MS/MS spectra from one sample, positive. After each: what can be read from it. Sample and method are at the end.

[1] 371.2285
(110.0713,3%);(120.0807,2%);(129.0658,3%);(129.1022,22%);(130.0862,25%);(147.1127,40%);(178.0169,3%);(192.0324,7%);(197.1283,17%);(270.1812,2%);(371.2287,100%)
C17H31N4O5+; most likely C17H30N4O5 as [M+H]+. No structure assigned. Retention time: 0.6 min.
Candidates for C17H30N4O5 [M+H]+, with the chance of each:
  Pyroglutamylisoleucyllysine, CCC(C)C(NC(=O)C1CCC(=O)N1)C(=O)NC(CCCCN)C(=O)O (0.24)
  PyroGlu-Leu-Lys, CC(C)CC(NC(=O)C1CCC(=O)N1)C(=O)NC(CCCCN)C(=O)O (0.18)
  something else (0.58)
Annotated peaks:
  110.0713 C5H8N3+
  120.0807 C8H10N+
  129.0658 C5H9N2O2+
  129.1022 C6H13N2O+
  130.0862 C6H12NO2+
  147.1127 C6H15N2O2+
  197.1283 C10H17N2O2+
  270.1812 C13H24N3O3+
  371.2287 C17H31N4O5+ precursor

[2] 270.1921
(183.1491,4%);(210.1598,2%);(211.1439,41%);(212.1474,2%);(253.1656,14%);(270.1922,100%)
C12H24N5O2+; most likely C12H23N5O2 as [M+H]+. No structure assigned. Retention time: 0.7 min.
Candidates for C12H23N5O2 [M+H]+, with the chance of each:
  cyclo(L-Leu-Arg), CC(C)CC1NC(=O)C(CCCNC(=N)N)NC1=O (0.42)
  CCC(C)C1NC(=O)C(CCCNC(=N)N)NC1=O (in silico) (0.04)
  something else (0.54)
Annotated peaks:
  183.1491 C10H19N2O+ (C2H5N3O lost)
  210.1598 C11H20N3O+ (CH4N2O lost)
  211.1439 C11H19N2O2+ (CH5N3 lost)
  253.1656 C12H21N4O2+ (NH3 lost)
  270.1922 C12H24N5O2+ precursor

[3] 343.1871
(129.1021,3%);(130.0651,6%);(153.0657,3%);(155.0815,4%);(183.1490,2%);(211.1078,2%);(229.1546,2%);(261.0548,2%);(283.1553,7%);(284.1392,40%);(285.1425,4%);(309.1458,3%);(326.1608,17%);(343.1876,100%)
C17H23N6O2+; most likely C17H22N6O2 as [M+H]+. No structure assigned. Retention time: 1.0 min.
Candidates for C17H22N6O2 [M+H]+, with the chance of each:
  NC(N)=NCCCC1NC(=O)C(Cc2c[nH]c3ccccc23)NC1=O (0.17)
  something else (0.83)
Annotated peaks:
  129.1021 C6H13N2O+
  130.0651 C9H8N+
  153.0657 C7H9N2O2+
  155.0815 C7H11N2O2+
  183.1490 C10H19N2O+
  283.1553 C16H19N4O+ (CH4N2O lost)
  284.1392 C16H18N3O2+ (CH5N3 lost)
  309.1458 C16H17N6O+ (CH6O lost)
  326.1608 C17H20N5O2+ (NH3 lost)
  343.1876 C17H23N6O2+ precursor

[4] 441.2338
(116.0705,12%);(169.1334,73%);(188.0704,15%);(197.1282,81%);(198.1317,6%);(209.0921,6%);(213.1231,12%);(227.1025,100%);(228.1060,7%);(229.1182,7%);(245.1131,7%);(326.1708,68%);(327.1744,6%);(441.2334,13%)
C20H33N4O7+; most likely C20H32N4O7 as [M+H]+. No structure assigned. Retention time: 1.0 min.
Candidates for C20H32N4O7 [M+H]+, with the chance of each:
  CC(C)C(NC(=O)C1CCCN1)C(=O)NC(CCC(=O)O)C(=O)N1CCCC1C(=O)O (in silico) (0.22)
  something else (0.78)
Annotated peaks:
  116.0705 C5H10NO2+
  169.1334 C9H17N2O+
  188.0704 C11H10NO2+
  197.1282 C10H17N2O2+
  209.0921 C10H13N2O3+
  213.1231 C10H17N2O3+
  227.1025 C10H15N2O4+
  229.1182 C10H17N2O4+
  245.1131 C10H17N2O5+
  326.1708 C15H24N3O5+
  441.2334 C20H33N4O7+ precursor

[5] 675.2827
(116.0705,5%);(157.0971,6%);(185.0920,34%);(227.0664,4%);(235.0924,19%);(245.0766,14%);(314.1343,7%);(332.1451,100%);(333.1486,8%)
C27H43N6O14+; most likely C27H42N6O14 as [M+H]+. No structure assigned. Class: Polypeptides. Retention time: 1.1 min.
Annotated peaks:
  116.0705 C5H10NO2+
  157.0971 C7H13N2O2+
  185.0920 C8H13N2O3+
  235.0924 C8H15N2O6+
  245.0766 C9H13N2O6+
  314.1343 C13H20N3O6+

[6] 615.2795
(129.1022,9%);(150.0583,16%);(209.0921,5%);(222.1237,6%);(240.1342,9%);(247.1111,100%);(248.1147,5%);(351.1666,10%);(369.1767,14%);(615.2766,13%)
C26H43N6O9S+; most likely C26H42N6O9S as [M+H]+. No structure assigned. Retention time: 1.4 min.
Candidates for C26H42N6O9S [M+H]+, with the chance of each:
  CSCCC(NC(=O)C1CCCN1C(=O)C(CCC(=O)O)NC(=O)C(CCCCN)NC(=O)C1CCC(=O)N1)C(=O)O (in silico) (0.23)
  something else (0.77)
Annotated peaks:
  129.1022 C6H13N2O+
  150.0583 C5H12NO2S+
  209.0921 C10H13N2O3+
  222.1237 C11H16N3O2+
  240.1342 C11H18N3O3+
  369.1767 C16H25N4O6+
  615.2766 C26H43N6O9S+ precursor

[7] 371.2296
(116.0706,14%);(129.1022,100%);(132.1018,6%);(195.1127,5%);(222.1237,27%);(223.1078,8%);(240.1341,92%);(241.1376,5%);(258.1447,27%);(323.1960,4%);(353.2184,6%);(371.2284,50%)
Ion formula C17H31N4O5+; adduct and structure open. Retention time: 1.6 min.
Annotated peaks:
  116.0706 C5H10NO2+
  129.1022 C6H13N2O+
  132.1018 C6H14NO2+
  195.1127 C10H15N2O2+
  222.1237 C11H16N3O2+
  223.1078 C11H15N2O3+
  240.1341 C11H18N3O3+
  258.1447 C11H20N3O4+
  353.2184 C17H29N4O4+ (H2O lost)
  371.2284 C17H31N4O5+ precursor

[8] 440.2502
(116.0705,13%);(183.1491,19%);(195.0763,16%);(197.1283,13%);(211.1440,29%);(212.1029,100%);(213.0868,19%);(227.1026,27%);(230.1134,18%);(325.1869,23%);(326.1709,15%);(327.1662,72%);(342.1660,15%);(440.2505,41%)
C20H34N5O6+; most likely C20H33N5O6 as [M+H]+. No structure assigned. Retention time: 1.6 min.
Candidates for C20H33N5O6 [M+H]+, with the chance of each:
  CCC(C)C(N)C(=O)N1CCCC1C(=O)NC(CC(N)=O)C(=O)N1CCCC1C(=O)O (in silico) (0.07)
  CC(C)CC(N)C(=O)N1CCCC1C(=O)NC(CC(N)=O)C(=O)N1CCCC1C(=O)O (in silico) (0.05)
  something else (0.88)
Annotated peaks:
  116.0705 C5H10NO2+
  183.1491 C10H19N2O+
  195.0763 C9H11N2O3+
  197.1283 C10H17N2O2+
  211.1440 C11H19N2O2+
  212.1029 C9H14N3O3+
  213.0868 C9H13N2O4+
  227.1026 C10H15N2O4+
  230.1134 C9H16N3O4+
  325.1869 C15H25N4O4+
  326.1709 C15H24N3O5+
  327.1662 C14H23N4O5+
  342.1660 C15H24N3O6+ (C5H10N2 lost)
  440.2505 C20H34N5O6+ precursor

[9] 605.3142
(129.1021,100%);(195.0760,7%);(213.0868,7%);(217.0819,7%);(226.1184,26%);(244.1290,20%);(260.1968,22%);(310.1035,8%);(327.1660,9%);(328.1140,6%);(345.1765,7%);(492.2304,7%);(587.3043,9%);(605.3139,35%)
C25H45N6O11+; most likely C25H44N6O11 as [M+H]+. No structure assigned. Retention time: 1.7 min.
Annotated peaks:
  129.1021 C6H13N2O+
  195.0760 C9H11N2O3+
  213.0868 C9H13N2O4+
  217.0819 C8H13N2O5+
  226.1184 C10H16N3O3+
  244.1290 C10H18N3O4+
  260.1968 C12H26N3O3+
  310.1035 C13H16N3O6+
  328.1140 C13H18N3O7+
  492.2304 C19H34N5O10+
  587.3043 C25H43N6O10+ (H2O lost)
  605.3139 C25H45N6O11+ precursor

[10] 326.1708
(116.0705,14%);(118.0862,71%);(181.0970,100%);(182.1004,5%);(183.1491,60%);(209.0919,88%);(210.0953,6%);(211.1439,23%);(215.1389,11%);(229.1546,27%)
C15H24N3O5+; most likely C15H23N3O5 as [M+H]+. No structure assigned. Retention time: 1.7 min.
Candidates, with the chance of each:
  CC(C)C(NC(=O)C1CCCN1C(=O)C1CCC(=O)N1)C(=O)O as [M+H]+ (in silico) (0.16)
  Glu-Pro-Val, CC(C)C(NC(=O)C1CCCN1C(=O)C(N)CCC(=O)O)C(=O)O as [M+H-H2O]+ (0.08)
  something else (0.76)
Annotated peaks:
  116.0705 C5H10NO2+
  118.0862 C5H12NO2+
  181.0970 C9H13N2O2+
  183.1491 C10H19N2O+
  209.0919 C10H13N2O3+
  211.1439 C11H19N2O2+
  215.1389 C10H19N2O3+
  229.1546 C11H21N2O3+ (C4H3NO2 lost)

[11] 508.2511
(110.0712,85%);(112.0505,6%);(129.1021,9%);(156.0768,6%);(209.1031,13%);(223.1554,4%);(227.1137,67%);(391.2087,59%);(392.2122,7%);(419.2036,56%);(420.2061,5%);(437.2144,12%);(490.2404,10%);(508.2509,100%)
C22H34N7O7+; most likely C22H33N7O7 as [M+H]+. No structure assigned. Retention time: 1.7 min.
Annotated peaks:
  110.0712 C5H8N3+
  112.0505 C4H6N3O+
  129.1021 C6H13N2O+
  156.0768 C6H10N3O2+
  223.1554 C11H19N4O+
  391.2087 C18H27N6O4+
  419.2036 C19H27N6O5+ (C3H7NO2 lost)
  437.2144 C19H29N6O6+ (C3H5NO lost)
  490.2404 C22H32N7O6+ (H2O lost)
  508.2509 C22H34N7O7+ precursor

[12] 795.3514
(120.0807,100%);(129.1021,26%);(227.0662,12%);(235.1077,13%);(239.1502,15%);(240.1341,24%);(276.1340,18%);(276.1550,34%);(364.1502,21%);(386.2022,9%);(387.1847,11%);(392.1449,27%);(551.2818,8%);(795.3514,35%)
C34H51N8O14+; most likely C34H50N8O14 as [M+H]+. No structure assigned. Retention time: 1.7 min.
Annotated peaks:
  120.0807 C8H10N+
  129.1021 C6H13N2O+
  227.0662 C9H11N2O5+
  235.1077 C12H15N2O3+
  240.1341 C11H18N3O3+
  276.1340 C14H18N3O3+
  276.1550 C11H22N3O5+
  795.3514 C34H51N8O14+ precursor

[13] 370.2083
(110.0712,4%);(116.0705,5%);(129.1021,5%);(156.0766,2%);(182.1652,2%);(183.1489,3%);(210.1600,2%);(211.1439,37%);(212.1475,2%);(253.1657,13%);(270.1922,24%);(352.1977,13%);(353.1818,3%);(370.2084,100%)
C16H28N5O5+; most likely C16H27N5O5 as [M+H]+. No structure assigned. Retention time: 1.7 min.
Annotated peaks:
  110.0712 C5H8N3+
  116.0705 C5H10NO2+
  129.1021 C6H13N2O+
  156.0766 C6H10N3O2+
  182.1652 C10H20N3+
  183.1489 C10H19N2O+
  210.1600 C11H20N3O+
  211.1439 C11H19N2O2+
  253.1657 C12H21N4O2+
  270.1922 C12H24N5O2+
  352.1977 C16H26N5O4+ (H2O lost)
  353.1818 C16H25N4O5+ (NH3 lost)
  370.2084 C16H28N5O5+ precursor

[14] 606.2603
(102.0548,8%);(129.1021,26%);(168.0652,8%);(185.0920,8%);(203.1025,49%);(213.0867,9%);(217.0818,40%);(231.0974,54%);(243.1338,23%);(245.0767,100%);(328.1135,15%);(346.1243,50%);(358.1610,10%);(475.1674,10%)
C24H40N5O13+; most likely C24H39N5O13 as [M+H]+. No structure assigned. Retention time: 1.7 min.
Annotated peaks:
  102.0548 C4H8NO2+
  129.1021 C6H13N2O+
  168.0652 C8H10NO3+
  185.0920 C8H13N2O3+
  203.1025 C8H15N2O4+
  213.0867 C9H13N2O4+
  217.0818 C8H13N2O5+
  231.0974 C9H15N2O5+
  243.1338 C11H19N2O4+
  245.0767 C9H13N2O6+
  328.1135 C13H18N3O7+
  346.1243 C13H20N3O8+
  358.1610 C15H24N3O7+
  475.1674 C18H27N4O11+

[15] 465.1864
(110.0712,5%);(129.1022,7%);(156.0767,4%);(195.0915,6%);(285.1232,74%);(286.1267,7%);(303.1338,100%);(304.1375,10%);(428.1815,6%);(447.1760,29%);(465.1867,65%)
C22H29N2O9+; most likely C22H28N2O9 as [M+H]+. No structure assigned. Retention time: 1.8 min.
Annotated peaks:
  129.1022 C6H13N2O+
  195.0915 C13H11N2+
  285.1232 C16H17N2O3+
  303.1338 C16H19N2O4+
  447.1760 C22H27N2O8+ (H2O lost)
  465.1867 C22H29N2O9+ precursor

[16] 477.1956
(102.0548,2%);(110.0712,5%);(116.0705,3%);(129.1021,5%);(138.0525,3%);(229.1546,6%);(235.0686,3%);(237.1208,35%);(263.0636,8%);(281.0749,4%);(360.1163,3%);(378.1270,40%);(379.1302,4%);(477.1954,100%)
C20H30N4NaO8+; most likely C20H30N4O8 as [M+Na]+. No structure assigned. Retention time: 1.8 min.
Candidates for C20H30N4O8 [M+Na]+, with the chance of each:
  CC(C)C(NC(=O)C1CCCN1C(=O)C(CCC(=O)O)NC(=O)C1CCC(=O)N1)C(=O)O (in silico) (0.17)
  something else (0.83)
Annotated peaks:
  102.0548 C4H8NO2+
  110.0712 C5H8N3+
  116.0705 C5H10NO2+
  129.1021 C6H13N2O+
  138.0525 C5H9NNaO2+
  229.1546 C11H21N2O3+
  237.1208 C10H18N2NaO3+
  281.0749 C10H14N2NaO6+
  360.1163 C15H19N3NaO6+
  378.1270 C15H21N3NaO7+ (C5H9NO lost)
  477.1954 C20H30N4NaO8+ precursor

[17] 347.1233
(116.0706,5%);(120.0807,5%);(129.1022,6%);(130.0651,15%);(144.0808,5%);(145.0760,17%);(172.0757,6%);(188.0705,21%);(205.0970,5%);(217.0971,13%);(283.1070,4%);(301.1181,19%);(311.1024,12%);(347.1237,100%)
C17H19N2O6+; most likely C17H18N2O6 as [M+H]+. No structure assigned. Retention time: 1.8 min.
Annotated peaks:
  116.0706 C5H10NO2+
  120.0807 C8H10N+
  129.1022 C6H13N2O+
  130.0651 C9H8N+
  144.0808 C10H10N+
  145.0760 C9H9N2+
  172.0757 C11H10NO+
  188.0705 C11H10NO2+
  205.0970 C11H13N2O2+
  217.0971 C12H13N2O2+
  283.1070 C16H15N2O3+ (CH2O2 + H2O lost)
  301.1181 C16H17N2O4+ (CH2O2 lost)
  311.1024 C17H15N2O4+ (2 H2O lost)
  347.1237 C17H19N2O6+ precursor

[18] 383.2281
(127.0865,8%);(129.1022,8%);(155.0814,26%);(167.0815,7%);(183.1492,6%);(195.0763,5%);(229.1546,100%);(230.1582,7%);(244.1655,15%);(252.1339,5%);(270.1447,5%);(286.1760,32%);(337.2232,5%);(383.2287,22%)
C18H31N4O5+; most likely C18H30N4O5 as [M+H]+. No structure assigned. Retention time: 1.8 min.
Candidates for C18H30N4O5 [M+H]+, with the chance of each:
  CCC(C)C(NC(=O)C1CCCN1C(=O)CNC(=O)C1CCCN1)C(=O)O (in silico) (0.09)
  CC(C)CC(NC(=O)C1CCCN1C(=O)CNC(=O)C1CCCN1)C(=O)O (in silico) (0.05)
  something else (0.86)
Annotated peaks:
  127.0865 C6H11N2O+
  129.1022 C6H13N2O+
  155.0814 C7H11N2O2+
  167.0815 C8H11N2O2+
  183.1492 C10H19N2O+
  195.0763 C9H11N2O3+
  229.1546 C11H21N2O3+
  244.1655 C11H22N3O3+
  252.1339 C12H18N3O3+
  270.1447 C12H20N3O4+
  286.1760 C13H24N3O4+ (C5H7NO lost)
  337.2232 C17H29N4O3+ (CH2O2 lost)
  383.2287 C18H31N4O5+ precursor

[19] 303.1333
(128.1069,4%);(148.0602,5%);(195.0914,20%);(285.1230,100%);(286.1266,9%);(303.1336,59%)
Ion formula C16H19N2O4+; adduct and structure open. Retention time: 1.8 min.
Annotated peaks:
  128.1069 C7H14NO+
  148.0602 C5H10NO4+
  195.0914 C13H11N2+
  285.1230 C16H17N2O3+ (H2O lost)
  303.1336 C16H19N2O4+ precursor

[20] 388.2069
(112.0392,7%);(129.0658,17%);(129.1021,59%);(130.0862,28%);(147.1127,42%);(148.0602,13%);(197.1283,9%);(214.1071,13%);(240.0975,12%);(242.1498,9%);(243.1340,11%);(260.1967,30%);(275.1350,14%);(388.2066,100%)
C17H30N3O7+; most likely C17H29N3O7 as [M+H]+. No structure assigned. Retention time: 1.8 min.
Annotated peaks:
  112.0392 C5H6NO2+
  129.0658 C5H9N2O2+
  129.1021 C6H13N2O+
  130.0862 C6H12NO2+
  147.1127 C6H15N2O2+
  148.0602 C5H10NO4+
  197.1283 C10H17N2O2+
  214.1071 C10H16NO4+
  240.0975 C10H14N3O4+
  242.1498 C11H20N3O3+
  243.1340 C11H19N2O4+
  260.1967 C12H26N3O3+
  388.2066 C17H30N3O7+ precursor

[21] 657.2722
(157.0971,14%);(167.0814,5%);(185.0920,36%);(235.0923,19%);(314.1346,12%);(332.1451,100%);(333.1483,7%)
Ion formula C27H41N6O13+; adduct and structure open. Class: Peptidomimetics. Retention time: 1.9 min.
Annotated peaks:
  157.0971 C7H13N2O2+
  167.0814 C8H11N2O2+
  185.0920 C8H13N2O3+
  235.0923 C8H15N2O6+
  314.1346 C13H20N3O6+

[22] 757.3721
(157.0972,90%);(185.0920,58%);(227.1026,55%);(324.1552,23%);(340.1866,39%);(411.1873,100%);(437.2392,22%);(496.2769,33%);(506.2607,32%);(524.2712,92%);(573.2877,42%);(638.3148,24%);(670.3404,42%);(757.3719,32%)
C32H53N8O13+; most likely C32H52N8O13 as [M+H]+. No structure assigned. Class: Polypeptides. Retention time: 2.0 min.
Annotated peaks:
  157.0972 C7H13N2O2+
  185.0920 C8H13N2O3+
  227.1026 C10H15N2O4+
  638.3148 C28H44N7O10+
  670.3404 C29H48N7O11+ (C3H5NO2 lost)
  757.3719 C32H53N8O13+ precursor

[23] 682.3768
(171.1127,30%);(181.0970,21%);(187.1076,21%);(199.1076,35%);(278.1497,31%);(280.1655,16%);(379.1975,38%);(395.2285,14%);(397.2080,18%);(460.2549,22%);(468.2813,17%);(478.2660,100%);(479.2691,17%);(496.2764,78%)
Unassigned. Retention time: 2.0 min.

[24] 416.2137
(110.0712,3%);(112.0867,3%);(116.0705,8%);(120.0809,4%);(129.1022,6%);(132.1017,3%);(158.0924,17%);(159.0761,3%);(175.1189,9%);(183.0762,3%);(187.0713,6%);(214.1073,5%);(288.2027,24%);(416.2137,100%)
C17H30N5O7+; most likely C17H29N5O7 as [M+H]+. No structure assigned. Retention time: 2.0 min.
Annotated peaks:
  110.0712 C5H8N3+
  112.0867 C5H10N3+
  116.0705 C5H10NO2+
  120.0809 C8H10N+
  129.1022 C6H13N2O+
  132.1017 C6H14NO2+
  158.0924 C6H12N3O2+
  159.0761 C6H11N2O3+
  175.1189 C6H15N4O2+
  183.0762 C8H11N2O3+
  187.0713 C7H11N2O4+
  214.1073 C10H16NO4+
  288.2027 C12H26N5O3+
  416.2137 C17H30N5O7+ precursor

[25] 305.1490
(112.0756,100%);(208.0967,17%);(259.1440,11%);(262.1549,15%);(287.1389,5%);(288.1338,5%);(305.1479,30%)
C16H21N2O4+; most likely C16H20N2O4 as [M+H]+. No structure assigned. Class: Carboxylic acids and derivatives. Retention time: 2.0 min.
Candidates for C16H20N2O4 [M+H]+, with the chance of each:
  CC(=O)N1CCCC1C(=O)NC(Cc1ccccc1)C(=O)O (0.23)
  CC(=O)NC(Cc1ccccc1)C(=O)N1CCCC1C(=O)O (0.04)
  something else (0.73)
Annotated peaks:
  112.0756 C6H10NO+
  208.0967 C11H14NO3+ (C5H7NO lost)
  259.1440 C15H19N2O2+ (CH2O2 lost)
  287.1389 C16H19N2O3+ (H2O lost)
  305.1479 C16H21N2O4+ precursor

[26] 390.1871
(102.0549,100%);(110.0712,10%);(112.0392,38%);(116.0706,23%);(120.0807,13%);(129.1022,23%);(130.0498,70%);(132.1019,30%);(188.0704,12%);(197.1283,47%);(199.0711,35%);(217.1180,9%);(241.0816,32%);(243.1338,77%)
C16H28N3O8+; most likely C16H27N3O8 as [M+H]+. No structure assigned. Retention time: 2.1 min.
Annotated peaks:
  102.0549 C4H8NO2+
  110.0712 C5H8N3+
  112.0392 C5H6NO2+
  116.0706 C5H10NO2+
  120.0807 C8H10N+
  129.1022 C6H13N2O+
  130.0498 C5H8NO3+
  132.1019 C6H14NO2+
  188.0704 C11H10NO2+
  197.1283 C10H17N2O2+
  199.0711 C8H11N2O4+
  217.1180 C9H17N2O4+
  241.0816 C10H13N2O5+
  243.1338 C11H19N2O4+

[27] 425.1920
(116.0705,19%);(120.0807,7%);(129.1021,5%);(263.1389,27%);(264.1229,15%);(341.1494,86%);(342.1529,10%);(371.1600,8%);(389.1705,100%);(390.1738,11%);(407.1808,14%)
C20H29N2O8+; most likely C20H28N2O8 as [M+H]+. No structure assigned. Retention time: 2.1 min.
Candidates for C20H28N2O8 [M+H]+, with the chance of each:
  O=C(CNC(Cc1ccccc1)C(=O)N1CCCC1C(=O)O)C(O)C(O)C(O)CO (in silico) (0.16)
  O=C(O)C1CCCN1C(=O)C(Cc1ccccc1)NCC1(O)OC(CO)C(O)C1O (in silico) (0.03)
  something else (0.81)
Annotated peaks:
  116.0705 C5H10NO2+
  120.0807 C8H10N+
  129.1021 C6H13N2O+
  263.1389 C14H19N2O3+
  264.1229 C14H18NO4+
  341.1494 C19H21N2O4+ (CH8O4 lost)
  371.1600 C20H23N2O5+ (3 H2O lost)
  389.1705 C20H25N2O6+ (2 H2O lost)
  407.1808 C20H27N2O7+ (H2O lost)

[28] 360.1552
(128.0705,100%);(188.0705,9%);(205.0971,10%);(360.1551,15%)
Best ion formula, uncertain: C18H22N3O5+. Retention time: 2.1 min.
Annotated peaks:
  128.0705 C6H10NO2+
  188.0705 C11H10NO2+
  205.0971 C11H13N2O2+
  360.1551 C18H22N3O5+ precursor

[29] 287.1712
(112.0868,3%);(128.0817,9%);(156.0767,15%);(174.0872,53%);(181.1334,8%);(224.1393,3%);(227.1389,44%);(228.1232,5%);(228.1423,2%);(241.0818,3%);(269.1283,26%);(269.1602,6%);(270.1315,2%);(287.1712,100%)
C12H23N4O4+; most likely C12H22N4O4 as [M+H]+. No structure assigned. Class: Carboxylic acids and derivatives. Retention time: 2.1 min.
Annotated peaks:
  112.0868 C5H10N3+
  128.0817 C5H10N3O+
  156.0767 C6H10N3O2+
  174.0872 C6H12N3O3+
  181.1334 C10H17N2O+
  224.1393 C11H18N3O2+ (CH5NO2 lost)
  227.1389 C11H19N2O3+ (CH4N2O lost)
  228.1232 C11H18NO4+ (CH5N3 lost)
  269.1602 C12H21N4O3+ (H2O lost)
  287.1712 C12H23N4O4+ precursor

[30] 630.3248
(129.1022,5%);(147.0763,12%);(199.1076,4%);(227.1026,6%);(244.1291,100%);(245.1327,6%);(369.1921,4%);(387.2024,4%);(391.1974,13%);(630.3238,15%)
C30H44N7O8+; most likely C30H43N7O8 as [M+H]+. No structure assigned. Class: Polypeptides. Retention time: 2.1 min.
Candidates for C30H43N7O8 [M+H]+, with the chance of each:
  NCCCCC(NC(=O)C1CCC(=O)N1)C(=O)NC(Cc1ccccc1)C(=O)N1CCCC1C(=O)NC(CCC(N)=O)C(=O)O (in silico) (0.23)
  something else (0.77)
Annotated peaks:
  129.1022 C6H13N2O+
  147.0763 C5H11N2O3+
  199.1076 C9H15N2O3+
  227.1026 C10H15N2O4+
  244.1291 C10H18N3O4+
  391.1974 C19H27N4O5+
  630.3238 C30H44N7O8+ precursor

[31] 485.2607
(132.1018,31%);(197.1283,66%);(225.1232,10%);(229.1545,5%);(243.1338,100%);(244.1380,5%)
Ion formula C22H37N4O8+; adduct and structure open. Retention time: 2.1 min.
Annotated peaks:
  132.1018 C6H14NO2+
  197.1283 C10H17N2O2+
  225.1232 C11H17N2O3+
  229.1545 C11H21N2O3+
  243.1338 C11H19N2O4+

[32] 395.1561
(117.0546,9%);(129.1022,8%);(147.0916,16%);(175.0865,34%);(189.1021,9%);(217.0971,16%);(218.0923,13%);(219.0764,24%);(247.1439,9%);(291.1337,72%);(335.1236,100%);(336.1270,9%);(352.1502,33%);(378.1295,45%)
Ion formula C17H23N4O7+; adduct and structure open. Retention time: 2.2 min.
Annotated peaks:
  117.0546 C5H9O3+
  129.1022 C6H13N2O+
  147.0916 C9H11N2+
  175.0865 C10H11N2O+
  189.1021 C11H13N2O+
  217.0971 C12H13N2O2+
  218.0923 C11H12N3O2+
  219.0764 C11H11N2O3+
  247.1439 C14H19N2O2+
  291.1337 C15H19N2O4+
  335.1236 C16H19N2O6+ (CH4N2O lost)
  352.1502 C16H22N3O6+ (HNCO lost)
  378.1295 C17H20N3O7+ (NH3 lost)

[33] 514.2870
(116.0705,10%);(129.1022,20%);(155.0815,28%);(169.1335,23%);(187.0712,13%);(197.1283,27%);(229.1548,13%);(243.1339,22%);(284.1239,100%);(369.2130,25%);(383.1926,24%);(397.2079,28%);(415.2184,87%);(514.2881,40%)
C23H40N5O8+; most likely C23H39N5O8 as [M+H]+. No structure assigned. Retention time: 2.2 min.
Annotated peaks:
  116.0705 C5H10NO2+
  129.1022 C6H13N2O+
  155.0815 C7H11N2O2+
  169.1335 C9H17N2O+
  187.0712 C7H11N2O4+
  197.1283 C10H17N2O2+
  229.1548 C11H21N2O3+
  243.1339 C11H19N2O4+
  284.1239 C12H18N3O5+
  369.2130 C17H29N4O5+
  383.1926 C17H27N4O6+
  397.2079 C18H29N4O6+
  415.2184 C18H31N4O7+ (C5H9NO lost)
  514.2881 C23H40N5O8+ precursor

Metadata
Species: Streptomyces sp.
Mass spectrometer: Q Exactive
Preparation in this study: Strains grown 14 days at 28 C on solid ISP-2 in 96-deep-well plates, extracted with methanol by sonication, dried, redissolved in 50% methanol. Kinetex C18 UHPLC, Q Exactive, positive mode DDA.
Extract: methanol
Method: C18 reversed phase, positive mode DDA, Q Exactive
Medium: ISP-2 agar
Material: culture extract
Time: 14 days
Title: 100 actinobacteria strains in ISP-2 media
